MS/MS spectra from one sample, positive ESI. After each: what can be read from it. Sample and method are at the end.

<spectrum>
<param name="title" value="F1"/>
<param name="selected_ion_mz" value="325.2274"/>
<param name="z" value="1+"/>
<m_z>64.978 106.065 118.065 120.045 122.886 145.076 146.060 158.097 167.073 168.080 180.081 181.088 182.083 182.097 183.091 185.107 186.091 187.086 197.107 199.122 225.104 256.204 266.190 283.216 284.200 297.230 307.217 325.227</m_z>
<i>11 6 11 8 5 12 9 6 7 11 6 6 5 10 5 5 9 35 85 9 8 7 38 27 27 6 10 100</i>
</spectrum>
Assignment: Best ion formula, uncertain: C21H29N2O+. Confidence 0.88. RT = 769 s.
Peak formulas, by exact mass: m/z 106.065 C7H8N+; m/z 118.065 C8H8N+; m/z 120.045 C7H6NO+; m/z 145.076 C9H9N2+; m/z 146.060 C9H8NO+; m/z 158.097 C11H12N+; m/z 168.080 C12H10N+; m/z 180.081 C13H10N+; m/z 182.097 C13H12N+; m/z 183.091 C12H11N2+; m/z 185.107 C12H13N2+; m/z 186.091 C12H12NO+; m/z 187.086 C11H11N2O+; m/z 197.107 C13H13N2+; m/z 199.122 C13H15N2+; m/z 266.190 C19H24N+ loss of C2H5NO; m/z 283.216 C19H27N2+ loss of C2H2O; m/z 284.200 C19H26NO+ loss of C2H3N; m/z 307.217 C21H27N2+ loss of H2O; m/z 325.227 C21H29N2O+ (precursor)

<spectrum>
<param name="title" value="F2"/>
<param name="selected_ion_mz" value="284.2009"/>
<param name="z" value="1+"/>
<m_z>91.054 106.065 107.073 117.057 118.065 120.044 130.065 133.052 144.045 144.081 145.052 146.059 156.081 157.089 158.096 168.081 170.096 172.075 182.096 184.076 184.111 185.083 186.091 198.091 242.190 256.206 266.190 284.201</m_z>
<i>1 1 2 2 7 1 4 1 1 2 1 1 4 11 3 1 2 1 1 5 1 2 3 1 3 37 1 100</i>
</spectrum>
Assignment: Best ion formula, uncertain: C19H26NO+. Confidence 0.86. RT = 769 s.
Peak formulas, by exact mass: m/z 118.065 C8H8N+; m/z 130.065 C9H8N+; m/z 144.081 C10H10N+; m/z 156.081 C11H10N+; m/z 157.089 C11H11N+•; m/z 158.096 C11H12N+; m/z 170.096 C12H12N+; m/z 184.076 C12H10NO+; m/z 186.091 C12H12NO+ loss of C7H14; m/z 242.190 C17H24N+ loss of C2H2O; m/z 256.206 C18H26N+ loss of CO; m/z 284.201 C19H26NO+ (precursor)

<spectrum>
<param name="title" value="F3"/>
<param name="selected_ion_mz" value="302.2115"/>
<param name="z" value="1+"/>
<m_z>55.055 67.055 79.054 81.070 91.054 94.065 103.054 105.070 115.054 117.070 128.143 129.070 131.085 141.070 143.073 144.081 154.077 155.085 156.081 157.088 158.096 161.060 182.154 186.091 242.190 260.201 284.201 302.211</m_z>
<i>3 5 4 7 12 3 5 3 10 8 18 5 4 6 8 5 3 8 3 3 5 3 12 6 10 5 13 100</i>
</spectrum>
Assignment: The ion is C19H28NO2+. Confidence 0.93. RT = 770 s.
Peak formulas, by exact mass: m/z 55.055 C4H7+; m/z 67.055 C5H7+; m/z 79.054 C6H7+; m/z 81.070 C6H9+; m/z 91.054 C7H7+; m/z 94.065 C6H8N+; m/z 103.054 C8H7+; m/z 105.070 C8H9+; m/z 115.054 C9H7+; m/z 117.070 C9H9+; m/z 128.143 C8H18N+; m/z 129.070 C10H9+; m/z 131.085 C10H11+; m/z 141.070 C11H9+; m/z 143.073 C10H9N+•; m/z 144.081 C10H10N+; m/z 154.077 C12H10+•; m/z 155.085 C12H11+; m/z 156.081 C11H10N+; m/z 157.088 C11H11N+•; m/z 158.096 C11H12N+; m/z 161.060 C10H9O2+; m/z 182.154 C11H20NO+; m/z 186.091 C12H12NO+; m/z 242.190 C17H24N+ loss of C2H4O2; m/z 260.201 C17H26NO+ loss of C2H2O; m/z 284.201 C19H26NO+ loss of H2O; m/z 302.211 C19H28NO2+ (precursor)

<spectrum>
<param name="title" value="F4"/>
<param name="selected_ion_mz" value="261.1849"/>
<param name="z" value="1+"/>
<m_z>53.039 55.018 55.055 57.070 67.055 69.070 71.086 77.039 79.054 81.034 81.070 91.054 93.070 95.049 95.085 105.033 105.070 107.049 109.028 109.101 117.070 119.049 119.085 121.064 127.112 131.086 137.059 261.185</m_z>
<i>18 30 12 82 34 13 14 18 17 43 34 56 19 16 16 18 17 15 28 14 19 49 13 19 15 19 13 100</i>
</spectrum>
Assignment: The ion is C17H25O2+. Confidence 0.99. RT = 770 s.
Peak formulas, by exact mass: m/z 53.039 C4H5+; m/z 55.018 C3H3O+; m/z 55.055 C4H7+; m/z 57.070 C4H9+; m/z 67.055 C5H7+; m/z 69.070 C5H9+; m/z 71.086 C5H11+; m/z 77.039 C6H5+; m/z 79.054 C6H7+; m/z 81.034 C5H5O+; m/z 81.070 C6H9+; m/z 91.054 C7H7+; m/z 93.070 C7H9+; m/z 95.049 C6H7O+; m/z 95.085 C7H11+; m/z 105.033 C7H5O+; m/z 105.070 C8H9+; m/z 107.049 C7H7O+; m/z 109.028 C6H5O2+; m/z 109.101 C8H13+; m/z 117.070 C9H9+; m/z 119.049 C8H7O+; m/z 119.085 C9H11+; m/z 121.064 C8H9O+; m/z 127.112 C8H15O+; m/z 131.086 C10H11+; m/z 137.059 C8H9O2+; m/z 261.185 C17H25O2+ (precursor)

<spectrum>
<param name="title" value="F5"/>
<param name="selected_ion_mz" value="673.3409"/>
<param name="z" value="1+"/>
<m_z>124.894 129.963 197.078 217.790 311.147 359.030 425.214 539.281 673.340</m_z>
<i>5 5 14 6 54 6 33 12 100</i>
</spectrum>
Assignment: No confident match or formula. RT = 782 s

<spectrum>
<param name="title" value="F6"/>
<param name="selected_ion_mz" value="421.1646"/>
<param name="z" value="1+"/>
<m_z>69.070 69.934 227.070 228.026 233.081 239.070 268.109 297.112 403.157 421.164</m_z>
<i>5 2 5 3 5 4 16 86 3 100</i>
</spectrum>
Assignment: The ion is C25H25O6+. Confidence 0.96. RT = 783 s.
Peak formulas, by exact mass: m/z 69.070 C5H9+; m/z 227.070 C14H11O3+; m/z 233.081 C13H13O4+; m/z 239.070 C15H11O3+; m/z 268.109 C17H16O3+•; m/z 297.112 C18H17O4+; m/z 421.164 C25H25O6+ (precursor)

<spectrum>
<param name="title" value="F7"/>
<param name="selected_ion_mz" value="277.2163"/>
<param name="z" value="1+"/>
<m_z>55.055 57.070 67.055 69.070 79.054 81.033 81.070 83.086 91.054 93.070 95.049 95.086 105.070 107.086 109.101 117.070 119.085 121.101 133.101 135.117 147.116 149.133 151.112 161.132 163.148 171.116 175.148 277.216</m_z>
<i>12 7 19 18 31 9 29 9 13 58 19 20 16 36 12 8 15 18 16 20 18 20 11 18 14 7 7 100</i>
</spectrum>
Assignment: The ion is C18H29O2+. Confidence 1.00. RT = 787 s.
Peak formulas, by exact mass: m/z 55.055 C4H7+; m/z 57.070 C4H9+; m/z 67.055 C5H7+; m/z 69.070 C5H9+; m/z 79.054 C6H7+; m/z 81.033 C5H5O+; m/z 81.070 C6H9+; m/z 83.086 C6H11+; m/z 91.054 C7H7+; m/z 93.070 C7H9+; m/z 95.049 C6H7O+; m/z 95.086 C7H11+; m/z 105.070 C8H9+; m/z 107.086 C8H11+; m/z 109.101 C8H13+; m/z 117.070 C9H9+; m/z 119.085 C9H11+; m/z 121.101 C9H13+; m/z 133.101 C10H13+; m/z 135.117 C10H15+; m/z 147.116 C11H15+; m/z 149.133 C11H17+; m/z 151.112 C10H15O+; m/z 161.132 C12H17+; m/z 163.148 C12H19+; m/z 175.148 C13H19+; m/z 277.216 C18H29O2+ (precursor)

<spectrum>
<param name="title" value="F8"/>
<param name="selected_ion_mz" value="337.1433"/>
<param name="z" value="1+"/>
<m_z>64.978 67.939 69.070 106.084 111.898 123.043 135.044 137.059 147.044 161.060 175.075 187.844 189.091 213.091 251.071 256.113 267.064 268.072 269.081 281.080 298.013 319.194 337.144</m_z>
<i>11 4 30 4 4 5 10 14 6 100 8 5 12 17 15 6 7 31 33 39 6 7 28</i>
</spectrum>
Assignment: The ion is C21H21O4+. Confidence 0.99. RT = 788 s.
Peak formulas, by exact mass: m/z 69.070 C5H9+; m/z 123.043 C7H7O2+; m/z 135.044 C8H7O2+; m/z 137.059 C8H9O2+; m/z 147.044 C9H7O2+; m/z 161.060 C10H9O2+; m/z 175.075 C11H11O2+; m/z 189.091 C12H13O2+; m/z 213.091 C14H13O2+; m/z 251.071 C16H11O3+ loss of C5H10O; m/z 267.064 C16H11O4+ loss of C5H10; m/z 268.072 C16H12O4+•; m/z 269.081 C16H13O4+ loss of C5H8; m/z 281.080 C17H13O4+ loss of C4H8; m/z 337.144 C21H21O4+ (precursor)

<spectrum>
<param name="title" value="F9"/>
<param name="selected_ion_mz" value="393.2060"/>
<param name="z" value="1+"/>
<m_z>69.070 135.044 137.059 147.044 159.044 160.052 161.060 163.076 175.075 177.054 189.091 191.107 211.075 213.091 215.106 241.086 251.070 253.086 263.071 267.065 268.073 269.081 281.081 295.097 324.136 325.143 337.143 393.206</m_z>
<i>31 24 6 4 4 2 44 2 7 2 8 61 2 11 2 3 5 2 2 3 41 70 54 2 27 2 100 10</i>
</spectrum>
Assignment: Tentative: 2,4-bis(3-methylbut-2-enyl)-6a,11a-dihydro-6H-[1]benzofuro[3,2-c]chromene-3,9-diol (C25H28O4, [M+H]+), CC(C)=CCc1cc2c(c(CC=C(C)C)c1O)OCC1c3ccc(O)cc3OC21, or a close isomer. Belongs to Isoflavonoids. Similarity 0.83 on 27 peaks. RT = 791 s.
Peak formulas, by exact mass: m/z 135.044 C8H7O2+; m/z 137.059 C8H9O2+; m/z 147.044 C9H7O2+; m/z 159.044 C10H7O2+; m/z 161.060 C10H9O2+; m/z 175.075 C11H11O2+; m/z 189.091 C12H13O2+; m/z 191.107 C12H15O2+; m/z 211.075 C14H11O2+; m/z 213.091 C14H13O2+; m/z 241.086 C15H13O3+; m/z 251.070 C16H11O3+; m/z 253.086 C16H13O3+; m/z 263.071 C17H11O3+; m/z 267.065 C16H11O4+; m/z 268.073 C16H12O4+•; m/z 269.081 C16H13O4+; m/z 281.081 C17H13O4+; m/z 295.097 C18H15O4+ loss of C7H14; m/z 324.136 C20H20O4+•; m/z 325.143 C20H21O4+ loss of C5H8; m/z 337.143 C21H21O4+ loss of C4H8; m/z 393.206 C25H29O4+ (precursor)

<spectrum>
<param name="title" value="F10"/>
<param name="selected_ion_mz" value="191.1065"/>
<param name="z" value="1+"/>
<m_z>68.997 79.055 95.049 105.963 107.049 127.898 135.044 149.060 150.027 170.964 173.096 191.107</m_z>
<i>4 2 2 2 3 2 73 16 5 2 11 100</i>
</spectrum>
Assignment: The ion is C12H15O2+. Confidence 1.00. RT = 792 s.
Peak formulas, by exact mass: m/z 68.997 C3HO2+; m/z 135.044 C8H7O2+ loss of C4H8; m/z 149.060 C9H9O2+ loss of C3H6; m/z 173.096 C12H13O+ loss of H2O; m/z 191.107 C12H15O2+ (precursor)

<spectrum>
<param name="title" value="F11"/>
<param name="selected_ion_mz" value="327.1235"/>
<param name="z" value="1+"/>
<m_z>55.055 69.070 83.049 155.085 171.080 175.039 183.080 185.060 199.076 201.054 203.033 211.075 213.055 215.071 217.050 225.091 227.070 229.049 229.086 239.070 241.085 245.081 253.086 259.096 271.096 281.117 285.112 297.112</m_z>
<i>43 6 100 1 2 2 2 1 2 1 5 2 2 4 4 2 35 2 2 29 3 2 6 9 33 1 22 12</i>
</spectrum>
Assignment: The ion is C19H19O5+. Likely class: Coumarins and derivatives. Confidence 0.99. RT = 826 s.
Peak formulas, by exact mass: m/z 55.055 C4H7+; m/z 69.070 C5H9+; m/z 83.049 C5H7O+; m/z 203.033 C11H7O4+; m/z 215.071 C13H11O3+; m/z 217.050 C12H9O4+; m/z 227.070 C14H11O3+; m/z 239.070 C15H11O3+ loss of C4H8O2; m/z 253.086 C16H13O3+ loss of C3H6O2; m/z 259.096 C15H15O4+ loss of C4H4O; m/z 271.096 C16H15O4+ loss of C3H4O; m/z 285.112 C17H17O4+ loss of C2H2O; m/z 297.112 C18H17O4+ loss of CH2O

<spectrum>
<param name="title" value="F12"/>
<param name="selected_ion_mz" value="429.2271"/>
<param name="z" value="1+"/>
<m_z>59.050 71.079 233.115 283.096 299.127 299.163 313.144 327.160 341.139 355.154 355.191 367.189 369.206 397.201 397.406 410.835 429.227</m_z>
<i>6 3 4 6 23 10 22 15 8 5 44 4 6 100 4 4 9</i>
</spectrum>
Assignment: The ion is C25H33O6+. Confidence 0.98. RT = 827 s.
Peak formulas, by exact mass: m/z 59.050 C3H7O+; m/z 283.096 C17H15O4+; m/z 299.127 C18H19O4+; m/z 299.163 C19H23O3+; m/z 313.144 C19H21O4+; m/z 341.139 C20H21O5+ loss of C5H12O; m/z 355.154 C21H23O5+ loss of C4H10O; m/z 355.191 C22H27O4+ loss of C3H6O2; m/z 369.206 C23H29O4+ loss of C2H4O2; m/z 397.201 C24H29O5+ loss of CH4O; m/z 429.227 C25H33O6+ (precursor)

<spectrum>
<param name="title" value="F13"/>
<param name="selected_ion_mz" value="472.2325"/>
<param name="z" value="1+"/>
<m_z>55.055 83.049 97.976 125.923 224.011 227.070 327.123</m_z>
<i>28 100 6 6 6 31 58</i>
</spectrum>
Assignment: Likely formula C26H30O7 ([M+NH4]+, ion C26H34NO7+). Likely class: Coumarins and derivatives. Confidence 0.99. RT = 828 s.
Peak formulas, by exact mass: m/z 55.055 C4H7+; m/z 83.049 C5H7O+; m/z 227.070 C14H11O3+; m/z 327.123 C19H19O5+

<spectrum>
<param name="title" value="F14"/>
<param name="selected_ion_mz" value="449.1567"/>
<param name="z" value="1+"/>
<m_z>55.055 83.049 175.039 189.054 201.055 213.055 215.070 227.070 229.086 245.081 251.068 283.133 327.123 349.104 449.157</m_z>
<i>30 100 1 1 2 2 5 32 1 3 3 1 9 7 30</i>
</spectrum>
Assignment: The ion is C24H26NaO7+. Likely class: Coumarins and derivatives. Confidence 1.00. RT = 828 s.
Peak formulas, by exact mass: m/z 55.055 C4H7+; m/z 83.049 C5H7O+; m/z 215.070 C13H11O3+; m/z 227.070 C14H11O3+; m/z 327.123 C19H19O5+; m/z 349.104 C19H18NaO5+; m/z 449.157 C24H26NaO7+ (precursor)

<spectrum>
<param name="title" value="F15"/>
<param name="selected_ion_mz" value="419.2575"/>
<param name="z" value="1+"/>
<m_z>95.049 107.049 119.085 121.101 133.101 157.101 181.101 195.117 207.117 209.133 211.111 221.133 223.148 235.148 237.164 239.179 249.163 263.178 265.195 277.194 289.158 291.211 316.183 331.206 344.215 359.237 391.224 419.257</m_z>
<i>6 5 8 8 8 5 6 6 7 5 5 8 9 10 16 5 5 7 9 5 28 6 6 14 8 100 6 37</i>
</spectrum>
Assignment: The ion is C28H35O3+. Confidence 0.96. RT = 829 s.
Peak formulas, by exact mass: m/z 95.049 C6H7O+; m/z 107.049 C7H7O+; m/z 119.085 C9H11+; m/z 121.101 C9H13+; m/z 133.101 C10H13+; m/z 157.101 C12H13+; m/z 181.101 C14H13+; m/z 195.117 C15H15+; m/z 207.117 C16H15+; m/z 209.133 C16H17+; m/z 211.111 C15H15O+; m/z 221.133 C17H17+; m/z 223.148 C17H19+; m/z 235.148 C18H19+; m/z 237.164 C18H21+; m/z 239.179 C18H23+; m/z 249.163 C19H21+; m/z 265.195 C20H25+; m/z 289.158 C21H21O+; m/z 291.211 C22H27+; m/z 331.206 C24H27O+ loss of C4H8O2; m/z 359.237 C26H31O+ loss of C2H4O2; m/z 419.257 C28H35O3+ (precursor)

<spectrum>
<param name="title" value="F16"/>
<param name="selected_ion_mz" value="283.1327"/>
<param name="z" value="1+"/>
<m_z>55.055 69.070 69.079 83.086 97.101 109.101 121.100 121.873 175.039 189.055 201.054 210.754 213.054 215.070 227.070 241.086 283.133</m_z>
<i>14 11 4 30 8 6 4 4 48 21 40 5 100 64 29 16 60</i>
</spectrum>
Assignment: The ion is C18H19O3+. Confidence 0.99. RT = 829 s.
Peak formulas, by exact mass: m/z 55.055 C4H7+; m/z 69.070 C5H9+; m/z 83.086 C6H11+; m/z 97.101 C7H13+; m/z 109.101 C8H13+; m/z 121.100 C9H13+; m/z 175.039 C10H7O3+; m/z 189.055 C11H9O3+ loss of C7H10; m/z 201.054 C12H9O3+ loss of C6H10; m/z 213.054 C13H9O3+ loss of C5H10; m/z 215.070 C13H11O3+ loss of C5H8; m/z 227.070 C14H11O3+ loss of C4H8; m/z 241.086 C15H13O3+ loss of C3H6; m/z 283.133 C18H19O3+ (precursor)

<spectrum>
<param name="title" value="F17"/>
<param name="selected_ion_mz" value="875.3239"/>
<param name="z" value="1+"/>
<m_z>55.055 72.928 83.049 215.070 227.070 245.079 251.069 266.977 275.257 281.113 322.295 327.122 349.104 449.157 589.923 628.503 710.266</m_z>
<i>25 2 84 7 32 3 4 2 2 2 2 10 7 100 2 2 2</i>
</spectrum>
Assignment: The ion is C48H52NaO14+. Likely class: Coumarins and derivatives. Confidence 1.00. RT = 830 s.
Peak formulas, by exact mass: m/z 55.055 C4H7+; m/z 83.049 C5H7O+; m/z 215.070 C13H11O3+; m/z 227.070 C14H11O3+; m/z 327.122 C19H19O5+; m/z 349.104 C19H18NaO5+; m/z 449.157 C24H26NaO7+

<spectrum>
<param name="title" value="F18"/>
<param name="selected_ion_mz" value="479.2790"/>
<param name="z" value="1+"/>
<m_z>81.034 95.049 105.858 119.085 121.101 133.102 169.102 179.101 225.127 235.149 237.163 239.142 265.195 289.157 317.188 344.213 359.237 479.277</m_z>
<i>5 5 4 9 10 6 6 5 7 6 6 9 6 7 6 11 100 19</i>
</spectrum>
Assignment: The ion is C30H39O5+. Confidence 0.96. RT = 832 s.
Peak formulas, by exact mass: m/z 81.034 C5H5O+; m/z 95.049 C6H7O+; m/z 119.085 C9H11+; m/z 121.101 C9H13+; m/z 133.102 C10H13+; m/z 169.102 C13H13+; m/z 225.127 C16H17O+; m/z 237.163 C18H21+; m/z 239.142 C17H19O+; m/z 265.195 C20H25+; m/z 344.213 C25H28O+•; m/z 359.237 C26H31O+; m/z 479.277 C30H39O5+ (precursor)
Structure candidates for C30H38O5 [M+H]+, most likely first: CC(=O)OCC1=CC2C(c3ccccc3)C(C)CC2(OC(C)=O)C(=O)C(C)=CC2C(CC1)C2(C)C (0.07); CC(=O)OC1C=CC2(C)C(CC(OC(C)=O)C3(C)C4=CCC(c5ccoc5)C4(C)C=CC23)C1(C)C (in silico) (0.05); other (0.88)

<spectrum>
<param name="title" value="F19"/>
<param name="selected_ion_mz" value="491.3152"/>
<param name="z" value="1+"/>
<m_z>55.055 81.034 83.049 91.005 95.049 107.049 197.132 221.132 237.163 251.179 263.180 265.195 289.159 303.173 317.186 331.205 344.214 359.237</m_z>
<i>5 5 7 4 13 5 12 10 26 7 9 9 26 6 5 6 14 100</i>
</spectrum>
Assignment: Formula only (level 4): ion C32H43O4+; adduct uncertain. RT = 832 s.
Peak formulas, by exact mass: m/z 55.055 C4H7+; m/z 81.034 C5H5O+; m/z 83.049 C5H7O+; m/z 95.049 C6H7O+; m/z 107.049 C7H7O+; m/z 197.132 C15H17+; m/z 221.132 C17H17+; m/z 237.163 C18H21+; m/z 251.179 C19H23+; m/z 263.180 C20H23+; m/z 265.195 C20H25+; m/z 289.159 C21H21O+; m/z 303.173 C22H23O+; m/z 331.205 C24H27O+; m/z 344.214 C25H28O+•; m/z 359.237 C26H31O+

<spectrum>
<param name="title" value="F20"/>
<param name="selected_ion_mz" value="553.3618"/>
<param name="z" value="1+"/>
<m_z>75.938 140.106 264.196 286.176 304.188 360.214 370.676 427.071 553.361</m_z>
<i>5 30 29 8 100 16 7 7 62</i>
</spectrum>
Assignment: No annotation. RT = 840 s

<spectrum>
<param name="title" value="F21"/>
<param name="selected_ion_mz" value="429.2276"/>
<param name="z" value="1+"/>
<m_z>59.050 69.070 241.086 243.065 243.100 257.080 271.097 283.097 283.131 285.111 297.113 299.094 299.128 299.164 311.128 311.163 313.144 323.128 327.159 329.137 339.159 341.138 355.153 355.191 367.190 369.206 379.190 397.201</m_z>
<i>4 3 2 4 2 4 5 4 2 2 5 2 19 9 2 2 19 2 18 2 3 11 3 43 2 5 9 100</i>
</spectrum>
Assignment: Likely formula C25H32O6 ([M+H]+, ion C25H33O6+). Confidence 0.98. RT = 854 s.
Peak formulas, by exact mass: m/z 59.050 C3H7O+; m/z 243.065 C14H11O4+; m/z 257.080 C15H13O4+; m/z 271.097 C16H15O4+; m/z 283.097 C17H15O4+; m/z 297.113 C18H17O4+; m/z 299.128 C18H19O4+; m/z 299.164 C19H23O3+; m/z 313.144 C19H21O4+; m/z 327.159 C20H23O4+; m/z 341.138 C20H21O5+ loss of C5H12O; m/z 355.191 C22H27O4+ loss of C3H6O2; m/z 369.206 C23H29O4+ loss of C2H4O2; m/z 379.190 C24H27O4+ loss of CH6O2; m/z 397.201 C24H29O5+ loss of CH4O

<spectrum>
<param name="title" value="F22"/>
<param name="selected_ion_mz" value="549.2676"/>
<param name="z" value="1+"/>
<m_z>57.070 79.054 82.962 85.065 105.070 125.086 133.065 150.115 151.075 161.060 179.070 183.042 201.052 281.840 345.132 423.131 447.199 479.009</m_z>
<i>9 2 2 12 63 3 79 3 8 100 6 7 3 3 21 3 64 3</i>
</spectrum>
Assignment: Likely formula C27H42O10 ([M+Na]+, ion C27H42NaO10+). Likely class: Carboxylic acids and derivatives. Confidence 0.96. RT = 864 s.
Peak formulas, by exact mass: m/z 57.070 C4H9+; m/z 85.065 C5H9O+; m/z 105.070 C8H9+; m/z 133.065 C9H9O+; m/z 151.075 C9H11O2+; m/z 161.060 C10H9O2+; m/z 179.070 C10H11O3+; m/z 183.042 C10H8NaO2+; m/z 345.132 C17H22NaO6+; m/z 447.199 C22H32NaO8+
Structure candidates for C27H42O10 [M+Na]+, most likely first: CC(=O)OC1CC2C(COC(=O)CC(C)C)=COC(OC(=O)CC(C)C)C2C1(O)COC(=O)CC(C)C (0.30); CC(=O)OC1(COC(=O)CC(C)C)C(O)CC2C(COC(=O)CC(C)C)=COC(OC(=O)CC(C)C)C21 (in silico) (0.03); other (0.67)

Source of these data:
Mass spectrometer: Q Exactive
Preparation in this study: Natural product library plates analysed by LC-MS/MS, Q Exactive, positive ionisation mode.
Method: Q Exactive, positive mode
Material: natural product library plate
Project: NIH NPAC ACONN Natural Products - Q-Exactive - Positive
